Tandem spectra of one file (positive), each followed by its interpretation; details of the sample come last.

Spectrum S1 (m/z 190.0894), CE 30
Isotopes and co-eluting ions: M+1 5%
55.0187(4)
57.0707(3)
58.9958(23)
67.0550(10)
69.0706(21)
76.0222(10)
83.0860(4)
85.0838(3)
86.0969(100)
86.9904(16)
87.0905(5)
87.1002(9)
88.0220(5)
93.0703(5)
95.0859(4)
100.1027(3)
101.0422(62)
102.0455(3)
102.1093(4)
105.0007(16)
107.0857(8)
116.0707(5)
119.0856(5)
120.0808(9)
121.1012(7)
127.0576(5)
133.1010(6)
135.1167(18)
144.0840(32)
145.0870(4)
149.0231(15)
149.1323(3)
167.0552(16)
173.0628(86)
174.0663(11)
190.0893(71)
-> C8H16NO2S+; most likely C8H15NO2S as [M+H]+. No structure assigned. Retention time: 130 s.
Peak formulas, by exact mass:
  m/z 190.0893 C8H16NO2S+ precursor
  m/z 173.0628 C8H13O2S+ loss of NH3
  m/z 144.0840 C7H14NS+ loss of CH2O2
  m/z 127.0576 C7H11S+ loss of CH5NO2
  m/z 120.0808 C8H10N+ loss of H6O2S
  m/z 116.0707 C5H10NO2+ loss of C3H6S
  m/z 107.0857 C8H11+ loss of H5NO2S
  m/z 105.0007 C3H5O2S+ loss of C5H11N
  m/z 101.0422 C5H9S+ loss of C3H7NO2
  m/z 95.0859 C7H11+ loss of CH5NO2S
  m/z 93.0703 C7H9+ loss of CH7NO2S
  m/z 88.0220 C3H6NS+ loss of C5H10O2
  m/z 86.9904 C3H3OS+ loss of C5H13NO
  m/z 86.0969 C5H12N+ loss of C3H4O2S
  m/z 76.0222 C2H6NS+ loss of C6H10O2
  m/z 69.0706 C5H9+ loss of C3H7NO2S
  m/z 67.0550 C5H7+ loss of C3H9NO2S
  m/z 58.9958 C2H3S+ loss of C6H13NO2
Chance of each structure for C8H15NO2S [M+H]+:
  18% 2-(2-methylpropyl)-1,3-thiazolidine-4-carboxylic acid, CC(C)CC1NC(C(=O)O)CS1
  17% 2-butyl-1,3-thiazolidine-4-carboxylic acid, CCCCC1NC(C(=O)O)CS1
  3% 2-butan-2-yl-1,3-thiazolidine-4-carboxylic acid, CCC(C)C1NC(C(=O)O)CS1
  62% other

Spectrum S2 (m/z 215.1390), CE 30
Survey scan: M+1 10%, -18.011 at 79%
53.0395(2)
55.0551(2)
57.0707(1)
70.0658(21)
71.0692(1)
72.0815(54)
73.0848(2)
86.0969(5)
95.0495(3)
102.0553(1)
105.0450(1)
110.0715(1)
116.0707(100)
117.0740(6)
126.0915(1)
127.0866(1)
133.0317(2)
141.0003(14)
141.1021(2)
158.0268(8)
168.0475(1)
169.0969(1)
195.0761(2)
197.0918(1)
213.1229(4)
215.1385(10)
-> C10H19N2O3+; most likely C10H18N2O3 as [M+H]+. No structure assigned. Class: Carboxylic acids and derivatives. Retention time: 138 s.
Peak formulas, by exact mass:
  m/z 215.1385 C10H19N2O3+ precursor
  m/z 116.0707 C5H10NO2+ loss of C5H9NO
  m/z 86.0969 C5H12N+ loss of C5H7NO3
  m/z 72.0815 C4H10N+ loss of C6H9NO3
  m/z 70.0658 C4H8N+ loss of C6H11NO3
Chance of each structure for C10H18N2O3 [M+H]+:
  30% Valylproline, CC(C)C(N)C(=O)N1CCCC1C(=O)O
  70% other

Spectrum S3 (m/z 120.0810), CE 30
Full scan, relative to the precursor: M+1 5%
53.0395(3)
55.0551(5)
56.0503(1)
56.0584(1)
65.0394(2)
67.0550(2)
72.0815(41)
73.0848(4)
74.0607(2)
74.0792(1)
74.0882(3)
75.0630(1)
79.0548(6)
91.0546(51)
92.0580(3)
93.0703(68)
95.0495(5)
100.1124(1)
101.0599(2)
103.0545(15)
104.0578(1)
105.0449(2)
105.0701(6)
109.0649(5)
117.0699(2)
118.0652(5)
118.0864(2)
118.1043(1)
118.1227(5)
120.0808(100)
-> Ion formula C8H10N+; adduct and structure open. Retention time: 128 s.
Peak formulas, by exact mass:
  m/z 120.0808 C8H10N+ precursor
  m/z 103.0545 C8H7+ loss of NH3
  m/z 93.0703 C7H9+ loss of HCN
  m/z 91.0546 C7H7+ loss of CH3N
  m/z 79.0548 C6H7+ loss of C2H3N
  m/z 55.0551 C4H7+ loss of C4H3N
  m/z 53.0395 C4H5+ loss of C4H5N

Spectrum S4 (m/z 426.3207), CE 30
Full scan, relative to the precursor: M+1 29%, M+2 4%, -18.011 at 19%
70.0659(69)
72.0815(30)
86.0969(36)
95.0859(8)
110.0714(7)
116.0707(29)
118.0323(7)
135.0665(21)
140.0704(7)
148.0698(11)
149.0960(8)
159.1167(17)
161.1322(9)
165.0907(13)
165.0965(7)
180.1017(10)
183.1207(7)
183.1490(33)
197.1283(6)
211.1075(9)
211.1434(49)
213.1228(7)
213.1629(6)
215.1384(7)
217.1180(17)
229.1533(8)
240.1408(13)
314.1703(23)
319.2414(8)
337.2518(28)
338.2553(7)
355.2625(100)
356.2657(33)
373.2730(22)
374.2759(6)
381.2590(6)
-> Ion formula C24H44NO5+; adduct and structure open. Class: Steroids and steroid derivatives. Retention time: 137 s.
Peak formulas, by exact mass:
  m/z 373.2730 C24H37O3+ loss of 2 H2O + NH3
  m/z 355.2625 C24H35O2+ loss of H9NO3
  m/z 337.2518 C24H33O+ loss of H11NO4
  m/z 180.1017 C10H14NO2+
  m/z 165.0907 C10H13O2+
  m/z 161.1322 C12H17+
  m/z 159.1167 C12H15+
  m/z 149.0960 C10H13O+
  m/z 95.0859 C7H11+

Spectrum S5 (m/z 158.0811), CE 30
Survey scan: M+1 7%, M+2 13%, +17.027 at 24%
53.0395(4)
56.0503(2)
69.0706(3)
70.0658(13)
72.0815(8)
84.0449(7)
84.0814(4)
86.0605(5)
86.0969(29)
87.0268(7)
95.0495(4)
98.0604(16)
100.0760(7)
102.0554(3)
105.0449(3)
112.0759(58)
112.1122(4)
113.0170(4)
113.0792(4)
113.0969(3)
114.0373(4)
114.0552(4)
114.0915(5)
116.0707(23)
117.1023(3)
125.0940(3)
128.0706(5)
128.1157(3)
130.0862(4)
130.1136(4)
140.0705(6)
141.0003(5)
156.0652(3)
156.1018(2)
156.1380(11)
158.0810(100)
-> C7H12NO3+; most likely C7H11NO3 as [M+H]+. No structure assigned. Retention time: 142 s.
Peak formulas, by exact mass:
  m/z 158.0810 C7H12NO3+ precursor
  m/z 140.0705 C7H10NO2+ loss of H2O
  m/z 130.0862 C6H12NO2+ loss of CO
  m/z 128.0706 C6H10NO2+ loss of CH2O
  m/z 116.0707 C5H10NO2+ loss of C2H2O
  m/z 114.0915 C6H12NO+ loss of CO2
  m/z 114.0552 C5H8NO2+ loss of C2H4O
  m/z 112.0759 C6H10NO+ loss of CH2O2
  m/z 102.0554 C4H8NO2+ loss of C3H4O
  m/z 100.0760 C5H10NO+ loss of C2H2O2
  m/z 98.0604 C5H8NO+ loss of C2H4O2
  m/z 95.0495 C6H7O+ loss of CH5NO2
  m/z 86.0969 C5H12N+ loss of C2O3
  m/z 86.0605 C4H8NO+ loss of C3H4O2
  m/z 84.0814 C5H10N+ loss of C2H2O3
  m/z 84.0449 C4H6NO+ loss of C3H6O2
  m/z 72.0815 C4H10N+ loss of C3H2O3
  m/z 70.0658 C4H8N+ loss of C3H4O3
  m/z 69.0706 C5H9+ loss of C2H3NO3
  m/z 56.0503 C3H6N+ loss of C4H6O3
  m/z 53.0395 C4H5+ loss of C3H7NO3

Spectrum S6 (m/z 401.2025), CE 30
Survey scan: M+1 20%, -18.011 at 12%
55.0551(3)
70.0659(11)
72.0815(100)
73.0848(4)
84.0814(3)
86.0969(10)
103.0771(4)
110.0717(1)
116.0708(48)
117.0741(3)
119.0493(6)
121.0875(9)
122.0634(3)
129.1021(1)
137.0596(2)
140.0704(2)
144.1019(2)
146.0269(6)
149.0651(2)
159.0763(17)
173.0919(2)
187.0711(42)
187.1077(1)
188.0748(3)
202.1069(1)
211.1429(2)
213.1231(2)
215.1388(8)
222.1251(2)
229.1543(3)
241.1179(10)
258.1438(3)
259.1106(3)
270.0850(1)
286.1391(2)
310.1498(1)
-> C17H29N4O7+; most likely C17H28N4O7 as [M+H]+. No structure assigned. Retention time: 140 s.
Peak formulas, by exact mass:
  m/z 241.1179 C11H17N2O4+ loss of C6H12N2O3
  m/z 215.1388 C10H19N2O3+ loss of C7H10N2O4
  m/z 187.0711 C7H11N2O4+
  m/z 159.0763 C6H11N2O3+
  m/z 119.0493 C8H7O+
  m/z 116.0708 C5H10NO2+
  m/z 86.0969 C5H12N+
  m/z 72.0815 C4H10N+
  m/z 70.0659 C4H8N+

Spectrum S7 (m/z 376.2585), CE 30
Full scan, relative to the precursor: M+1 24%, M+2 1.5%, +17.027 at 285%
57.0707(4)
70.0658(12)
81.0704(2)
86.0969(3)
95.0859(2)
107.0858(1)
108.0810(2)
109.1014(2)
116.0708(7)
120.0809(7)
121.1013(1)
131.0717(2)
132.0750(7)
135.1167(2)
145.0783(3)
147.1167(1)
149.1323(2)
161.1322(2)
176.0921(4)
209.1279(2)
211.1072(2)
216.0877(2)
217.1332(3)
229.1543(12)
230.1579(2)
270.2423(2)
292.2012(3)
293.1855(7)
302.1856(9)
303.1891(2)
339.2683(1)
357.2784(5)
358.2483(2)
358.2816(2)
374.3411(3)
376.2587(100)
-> Best ion formula, uncertain: C21H34N3O3+. Retention time: 135 s.
Peak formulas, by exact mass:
  m/z 376.2587 C21H34N3O3+ precursor
  m/z 358.2483 C21H32N3O2+ loss of H2O
  m/z 302.1856 C17H24N3O2+ loss of C4H10O
  m/z 293.1855 C16H25N2O3+ loss of C5H9N
  m/z 292.2012 C16H26N3O2+ loss of C5H8O
  m/z 229.1543 C11H21N2O3+ loss of C10H13N
  m/z 217.1332 C13H17N2O+ loss of C8H17NO2
  m/z 211.1072 C10H15N2O3+ loss of C11H19N
  m/z 209.1279 C11H17N2O2+ loss of C10H17NO
  m/z 161.1322 C12H17+
  m/z 149.1323 C11H17+
  m/z 147.1167 C11H15+
  m/z 135.1167 C10H15+
  m/z 121.1013 C9H13+
  m/z 120.0809 C8H10N+
  m/z 116.0708 C5H10NO2+
  m/z 109.1014 C8H13+
  m/z 108.0810 C7H10N+
  m/z 107.0858 C8H11+
  m/z 95.0859 C7H11+
  m/z 86.0969 C5H12N+
  m/z 81.0704 C6H9+
  m/z 70.0658 C4H8N+
  m/z 57.0707 C4H9+
Chance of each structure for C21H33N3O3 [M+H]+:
  26% CC(C)(C)C(=O)Nc1cc(NC(=O)C(C)(C)C)cc(NC(=O)C(C)(C)C)c1
  74% other

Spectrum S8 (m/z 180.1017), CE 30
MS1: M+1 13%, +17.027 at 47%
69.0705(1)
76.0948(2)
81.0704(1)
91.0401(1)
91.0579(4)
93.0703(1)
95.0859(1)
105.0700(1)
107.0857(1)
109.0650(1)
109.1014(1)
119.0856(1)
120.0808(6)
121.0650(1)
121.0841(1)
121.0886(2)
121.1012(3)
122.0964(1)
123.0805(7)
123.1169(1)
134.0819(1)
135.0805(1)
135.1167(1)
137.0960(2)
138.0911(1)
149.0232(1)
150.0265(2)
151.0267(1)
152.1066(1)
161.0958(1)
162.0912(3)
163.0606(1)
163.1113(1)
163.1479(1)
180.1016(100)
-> Ion formula C10H14NO2+; adduct and structure open. Retention time: 135 s.
Peak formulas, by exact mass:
  m/z 180.1016 C10H14NO2+ precursor
  m/z 162.0912 C10H12NO+ loss of H2O
  m/z 152.1066 C9H14NO+ loss of CO
  m/z 138.0911 C8H12NO+ loss of C2H2O
  m/z 137.0960 C9H13O+ loss of HNCO
  m/z 135.0805 C9H11O+ loss of CH3NO
  m/z 123.0805 C8H11O+ loss of C2H3NO
  m/z 122.0964 C8H12N+ loss of C2H2O2
  m/z 121.1012 C9H13+ loss of CHNO2
  m/z 121.0886 C8H11N+•
  m/z 121.0650 C8H9O+ loss of C2H5NO
  m/z 120.0808 C8H10N+ loss of C2H4O2
  m/z 119.0856 C9H11+ loss of CH3NO2
  m/z 109.1014 C8H13+ loss of C2HNO2
  m/z 109.0650 C7H9O+ loss of C3H5NO
  m/z 107.0857 C8H11+ loss of C2H3NO2
  m/z 105.0700 C8H9+ loss of C2H5NO2
  m/z 95.0859 C7H11+ loss of C3H3NO2
  m/z 93.0703 C7H9+ loss of C3H5NO2
  m/z 81.0704 C6H9+ loss of C4H5NO2
  m/z 69.0705 C5H9+ loss of C5H5NO2

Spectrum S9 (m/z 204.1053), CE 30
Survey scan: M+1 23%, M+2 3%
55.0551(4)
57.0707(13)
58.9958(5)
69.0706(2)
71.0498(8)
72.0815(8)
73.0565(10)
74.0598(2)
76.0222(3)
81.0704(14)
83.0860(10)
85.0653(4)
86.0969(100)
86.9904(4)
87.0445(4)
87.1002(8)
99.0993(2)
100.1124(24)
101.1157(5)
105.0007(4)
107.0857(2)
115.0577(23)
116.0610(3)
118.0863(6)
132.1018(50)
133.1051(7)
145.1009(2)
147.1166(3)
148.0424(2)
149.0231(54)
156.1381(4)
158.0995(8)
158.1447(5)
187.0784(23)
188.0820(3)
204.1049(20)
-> C9H18NO2S+; most likely C9H17NO2S as [M+H]+. No structure assigned. Class: Carboxylic acids and derivatives. Retention time: 129 s.
Peak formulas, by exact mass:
  m/z 204.1049 C9H18NO2S+ precursor
  m/z 187.0784 C9H15O2S+ loss of NH3
  m/z 158.0995 C8H16NS+ loss of CH2O2
  m/z 132.1018 C6H14NO2+ loss of C3H4S
  m/z 118.0863 C5H12NO2+ loss of C4H6S
  m/z 115.0577 C6H11S+ loss of C3H7NO2
  m/z 105.0007 C3H5O2S+ loss of C6H13N
  m/z 100.1124 C6H14N+ loss of C3H4O2S
  m/z 87.0445 C4H7O2+ loss of C5H11NS
  m/z 86.0969 C5H12N+ loss of C4H6O2S
  m/z 83.0860 C6H11+ loss of C3H7NO2S
  m/z 81.0704 C6H9+ loss of C3H9NO2S
  m/z 72.0815 C4H10N+ loss of C5H8O2S
  m/z 71.0498 C4H7O+ loss of C5H11NOS
  m/z 58.9958 C2H3S+ loss of C7H15NO2
  m/z 57.0707 C4H9+ loss of C5H9NO2S
  m/z 55.0551 C4H7+ loss of C5H11NO2S

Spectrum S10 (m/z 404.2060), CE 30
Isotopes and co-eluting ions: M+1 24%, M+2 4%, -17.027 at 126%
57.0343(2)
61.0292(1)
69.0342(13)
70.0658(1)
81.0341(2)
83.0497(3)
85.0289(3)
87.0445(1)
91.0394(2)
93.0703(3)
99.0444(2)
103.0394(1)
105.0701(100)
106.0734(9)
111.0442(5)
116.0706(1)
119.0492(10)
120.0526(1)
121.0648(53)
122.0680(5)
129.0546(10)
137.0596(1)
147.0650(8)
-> Ion formula C22H30NO6+; adduct and structure open. Retention time: 136 s.
Peak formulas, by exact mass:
  m/z 147.0650 C6H11O4+
  m/z 129.0546 C6H9O3+
  m/z 121.0648 C8H9O+
  m/z 119.0492 C8H7O+
  m/z 111.0442 C6H7O2+
  m/z 105.0701 C8H9+
  m/z 69.0342 C4H5O+

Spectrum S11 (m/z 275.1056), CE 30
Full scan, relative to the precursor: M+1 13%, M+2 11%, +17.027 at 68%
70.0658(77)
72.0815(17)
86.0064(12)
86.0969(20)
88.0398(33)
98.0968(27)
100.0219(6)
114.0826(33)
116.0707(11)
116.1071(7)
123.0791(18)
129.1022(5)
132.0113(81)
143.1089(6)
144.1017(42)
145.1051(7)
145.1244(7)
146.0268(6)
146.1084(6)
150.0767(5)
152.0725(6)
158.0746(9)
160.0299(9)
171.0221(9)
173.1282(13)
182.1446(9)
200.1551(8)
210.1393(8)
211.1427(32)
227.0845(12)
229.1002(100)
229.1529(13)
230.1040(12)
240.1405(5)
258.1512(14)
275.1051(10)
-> C11H19N2O4S+; most likely C11H18N2O4S as [M+H]+. No structure assigned. Class: Carboxylic acids and derivatives. Retention time: 141 s.
Peak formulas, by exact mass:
  m/z 275.1051 C11H19N2O4S+ precursor
  m/z 229.1002 C10H17N2O2S+ loss of CH2O2
  m/z 227.0845 C10H15N2O2S+ loss of CH4O2
  m/z 173.1282 C8H17N2O2+ loss of C3H2O2S
  m/z 171.0221 C6H7N2O2S+ loss of C5H12O2
  m/z 150.0767 C5H12NO4+ loss of C6H7NS
  m/z 146.0268 C5H8NO2S+ loss of C6H11NO2
  m/z 144.1017 C7H14NO2+ loss of C4H5NO2S
  m/z 132.0113 C4H6NO2S+ loss of C7H13NO2
  m/z 129.1022 C6H13N2O+ loss of C5H6O3S
  m/z 116.1071 C6H14NO+ loss of C5H5NO3S
  m/z 116.0707 C5H10NO2+ loss of C6H9NO2S
  m/z 100.0219 C4H6NS+ loss of C7H13NO4
  m/z 98.0968 C6H12N+ loss of C5H7NO4S
  m/z 88.0398 C3H6NO2+ loss of C8H13NO2S
  m/z 86.0969 C5H12N+ loss of C6H7NO4S
  m/z 86.0064 C3H4NS+ loss of C8H15NO4
  m/z 72.0815 C4H10N+
  m/z 70.0658 C4H8N+

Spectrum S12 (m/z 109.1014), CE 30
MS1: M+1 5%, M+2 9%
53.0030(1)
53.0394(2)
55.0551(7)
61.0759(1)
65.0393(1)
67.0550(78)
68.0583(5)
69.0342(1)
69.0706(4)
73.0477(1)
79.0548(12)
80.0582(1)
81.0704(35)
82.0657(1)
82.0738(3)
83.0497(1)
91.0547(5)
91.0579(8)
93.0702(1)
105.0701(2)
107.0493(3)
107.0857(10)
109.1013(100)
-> Ion formula C8H13+; adduct and structure open. May be an in-source fragment. Retention time: 134 s.
Peak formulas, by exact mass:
  m/z 109.1013 C8H13+ precursor
  m/z 81.0704 C6H9+ loss of C2H4
  m/z 79.0548 C6H7+ loss of C2H6
  m/z 69.0706 C5H9+ loss of C3H4
  m/z 67.0550 C5H7+ loss of C3H6
  m/z 55.0551 C4H7+ loss of C4H6

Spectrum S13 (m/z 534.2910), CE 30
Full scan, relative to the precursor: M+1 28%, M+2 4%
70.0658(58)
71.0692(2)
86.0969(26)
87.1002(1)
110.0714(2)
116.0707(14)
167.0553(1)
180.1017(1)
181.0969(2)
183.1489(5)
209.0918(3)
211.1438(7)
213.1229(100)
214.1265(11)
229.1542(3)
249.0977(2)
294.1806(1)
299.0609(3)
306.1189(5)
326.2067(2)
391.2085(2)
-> C26H40N5O7+; most likely C26H39N5O7 as [M+H]+. No structure assigned. Retention time: 137 s.
Peak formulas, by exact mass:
  m/z 306.1189 C13H16N5O4+
  m/z 213.1229 C10H17N2O3+
  m/z 211.1438 C11H19N2O2+
  m/z 183.1489 C10H19N2O+
  m/z 116.0707 C5H10NO2+
  m/z 86.0969 C5H12N+
  m/z 70.0658 C4H8N+

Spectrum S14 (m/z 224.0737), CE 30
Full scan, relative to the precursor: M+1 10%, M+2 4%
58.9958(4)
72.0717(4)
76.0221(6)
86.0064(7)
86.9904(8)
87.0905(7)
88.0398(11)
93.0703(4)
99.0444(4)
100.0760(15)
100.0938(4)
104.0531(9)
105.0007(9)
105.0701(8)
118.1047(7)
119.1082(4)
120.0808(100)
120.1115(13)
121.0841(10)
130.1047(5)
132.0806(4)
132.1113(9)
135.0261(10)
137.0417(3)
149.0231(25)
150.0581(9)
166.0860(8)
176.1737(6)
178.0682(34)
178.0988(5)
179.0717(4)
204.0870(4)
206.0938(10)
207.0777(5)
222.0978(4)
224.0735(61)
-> C11H14NO2S+; most likely C11H13NO2S as [M+H]+. No structure assigned. Retention time: 132 s.
Peak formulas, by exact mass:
  m/z 224.0735 C11H14NO2S+ precursor
  m/z 178.0682 C10H12NS+ loss of CH2O2
  m/z 166.0860 C9H12NO2+ loss of C2H2S
  m/z 135.0261 C8H7S+ loss of C3H7NO2
  m/z 132.0806 C9H10N+ loss of C2H4O2S
  m/z 120.0808 C8H10N+ loss of C3H4O2S
  m/z 105.0701 C8H9+ loss of C3H5NO2S
  m/z 105.0007 C3H5O2S+ loss of C8H9N
  m/z 104.0531 C4H10NS+ loss of C7H4O2
  m/z 100.0760 C5H10NO+ loss of C6H4OS
  m/z 93.0703 C7H9+ loss of C4H5NO2S
  m/z 88.0398 C3H6NO2+ loss of C8H8S
  m/z 86.9904 C3H3OS+ loss of C8H11NO
  m/z 86.0064 C3H4NS+ loss of C8H10O2
  m/z 76.0221 C2H6NS+ loss of C9H8O2
  m/z 58.9958 C2H3S+ loss of C9H11NO2
Chance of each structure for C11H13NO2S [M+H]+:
  12% 2-(4-methylphenyl)-1,3-thiazolidine-4-carboxylic acid, Cc1ccc(C2NC(C(=O)O)CS2)cc1
  88% other

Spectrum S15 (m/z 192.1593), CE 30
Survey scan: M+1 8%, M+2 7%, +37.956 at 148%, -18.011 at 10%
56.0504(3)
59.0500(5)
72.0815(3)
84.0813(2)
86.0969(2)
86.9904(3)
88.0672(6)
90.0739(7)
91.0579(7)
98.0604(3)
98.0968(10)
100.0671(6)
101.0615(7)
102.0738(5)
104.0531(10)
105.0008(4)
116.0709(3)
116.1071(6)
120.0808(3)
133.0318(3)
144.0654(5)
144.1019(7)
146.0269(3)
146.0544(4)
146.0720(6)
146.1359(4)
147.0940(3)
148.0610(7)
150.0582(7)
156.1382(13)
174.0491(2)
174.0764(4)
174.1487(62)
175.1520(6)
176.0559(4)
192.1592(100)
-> Ion formula C9H22NO3+; adduct and structure open. Retention time: 142 s.
Peak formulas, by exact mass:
  m/z 192.1592 C9H22NO3+ precursor
  m/z 174.1487 C9H20NO2+ loss of H2O
  m/z 156.1382 C9H18NO+ loss of 2 H2O
  m/z 144.1019 C7H14NO2+ loss of C2H8O
  m/z 116.1071 C6H14NO+ loss of C3H8O2
  m/z 98.0968 C6H12N+ loss of C3H10O3
  m/z 98.0604 C5H8NO+ loss of C4H14O2
  m/z 86.0969 C5H12N+ loss of C4H10O3
  m/z 72.0815 C4H10N+ loss of C5H12O3
  m/z 59.0500 C3H7O+ loss of C6H15NO2
  m/z 56.0504 C3H6N+ loss of C6H16O3
Chance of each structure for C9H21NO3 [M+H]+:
  34% Triisopropanolamine, CC(O)CN(CC(C)O)CC(C)O
  66% other

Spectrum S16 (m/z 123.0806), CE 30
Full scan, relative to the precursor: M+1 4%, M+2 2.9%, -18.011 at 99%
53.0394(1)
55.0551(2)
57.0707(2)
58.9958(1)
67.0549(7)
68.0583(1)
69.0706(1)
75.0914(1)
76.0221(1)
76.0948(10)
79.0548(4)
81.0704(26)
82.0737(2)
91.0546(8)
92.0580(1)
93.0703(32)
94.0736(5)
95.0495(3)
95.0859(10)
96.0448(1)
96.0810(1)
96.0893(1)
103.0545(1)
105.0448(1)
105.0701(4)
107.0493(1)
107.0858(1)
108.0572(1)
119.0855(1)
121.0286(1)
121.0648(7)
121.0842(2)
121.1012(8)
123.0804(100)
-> Ion formula C8H11O+; adduct and structure open. Retention time: 133 s.
Peak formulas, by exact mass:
  m/z 123.0804 C8H11O+ precursor
  m/z 105.0701 C8H9+ loss of H2O
  m/z 95.0859 C7H11+ loss of CO
  m/z 95.0495 C6H7O+ loss of C2H4
  m/z 93.0703 C7H9+ loss of CH2O
  m/z 91.0546 C7H7+ loss of CH4O
  m/z 81.0704 C6H9+ loss of C2H2O
  m/z 79.0548 C6H7+ loss of C2H4O
  m/z 67.0549 C5H7+ loss of C3H4O
  m/z 57.0707 C4H9+ loss of C4H2O
  m/z 55.0551 C4H7+ loss of C4H4O
  m/z 53.0394 C4H5+ loss of C4H6O

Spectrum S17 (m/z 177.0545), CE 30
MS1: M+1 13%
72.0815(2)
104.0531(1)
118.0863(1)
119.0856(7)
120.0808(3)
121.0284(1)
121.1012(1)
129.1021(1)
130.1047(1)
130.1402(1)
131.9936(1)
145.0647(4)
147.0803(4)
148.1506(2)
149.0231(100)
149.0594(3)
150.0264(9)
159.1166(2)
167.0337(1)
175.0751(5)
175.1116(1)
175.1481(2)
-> Ion formula C10H9O3+; adduct and structure open. Retention time: 133 s.
Peak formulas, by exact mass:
  m/z 149.0231 C8H5O3+ loss of C2H4
Chance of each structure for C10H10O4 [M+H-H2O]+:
  35% Monoethyl phthalate, CCOC(=O)c1ccccc1C(=O)O
  65% other

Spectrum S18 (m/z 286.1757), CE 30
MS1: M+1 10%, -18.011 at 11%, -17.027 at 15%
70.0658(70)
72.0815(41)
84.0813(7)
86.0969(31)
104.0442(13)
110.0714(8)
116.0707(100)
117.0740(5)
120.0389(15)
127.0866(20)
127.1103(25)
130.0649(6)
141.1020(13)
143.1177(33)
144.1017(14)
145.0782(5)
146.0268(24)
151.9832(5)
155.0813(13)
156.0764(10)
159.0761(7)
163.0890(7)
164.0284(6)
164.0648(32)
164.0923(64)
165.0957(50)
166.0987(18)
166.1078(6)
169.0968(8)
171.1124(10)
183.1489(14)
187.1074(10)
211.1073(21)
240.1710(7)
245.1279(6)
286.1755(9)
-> C13H24N3O4+; most likely C13H23N3O4 as [M+H]+. No structure assigned. Retention time: 142 s.
Peak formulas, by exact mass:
  m/z 286.1755 C13H24N3O4+ precursor
  m/z 240.1710 C12H22N3O2+ loss of CH2O2
  m/z 211.1073 C10H15N2O3+ loss of C3H9NO
  m/z 187.1074 C8H15N2O3+ loss of C5H9NO
  m/z 183.1489 C10H19N2O+ loss of C3H5NO3
  m/z 171.1124 C8H15N2O2+ loss of C5H9NO2
  m/z 169.0968 C8H13N2O2+ loss of C5H11NO2
  m/z 166.1078 C6H16NO4+ loss of C7H8N2
  m/z 164.0923 C6H14NO4+ loss of C7H10N2
  m/z 159.0761 C6H11N2O3+ loss of C7H13NO
  m/z 156.0764 C6H10N3O2+ loss of C7H14O2
  m/z 155.0813 C7H11N2O2+ loss of C6H13NO2
  m/z 144.1017 C7H14NO2+ loss of C6H10N2O2
  m/z 143.1177 C7H15N2O+ loss of C6H9NO3
  m/z 141.1020 C7H13N2O+ loss of C6H11NO3
  m/z 130.0649 C9H8N+ loss of C4H16N2O4
  m/z 127.0866 C6H11N2O+ loss of C7H13NO3
  m/z 116.0707 C5H10NO2+ loss of C8H14N2O2
  m/z 110.0714 C5H8N3+ loss of C8H16O4
  m/z 86.0969 C5H12N+
  m/z 84.0813 C5H10N+
  m/z 72.0815 C4H10N+
  m/z 70.0658 C4H8N+

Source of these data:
Organism or sample type: Mus musculus gut microbiota
MS platform: Thermo Q Exactive Orbitrap
Study design: Fecal microbiota from mice were cultured anaerobically with 13C-labelled inulin or 13C-cellulose to trace fiber-derived metabolites. The design pairs each mouse sample across the two fibers, and the culture medium was analysed by stable isotope-resolved metabolomics.
Dose: 4 g/L
Method: HILIC positive mode
Material: culture medium of fecal microbiota
Time: 24 h
Treatment: 13C-inulin
Project: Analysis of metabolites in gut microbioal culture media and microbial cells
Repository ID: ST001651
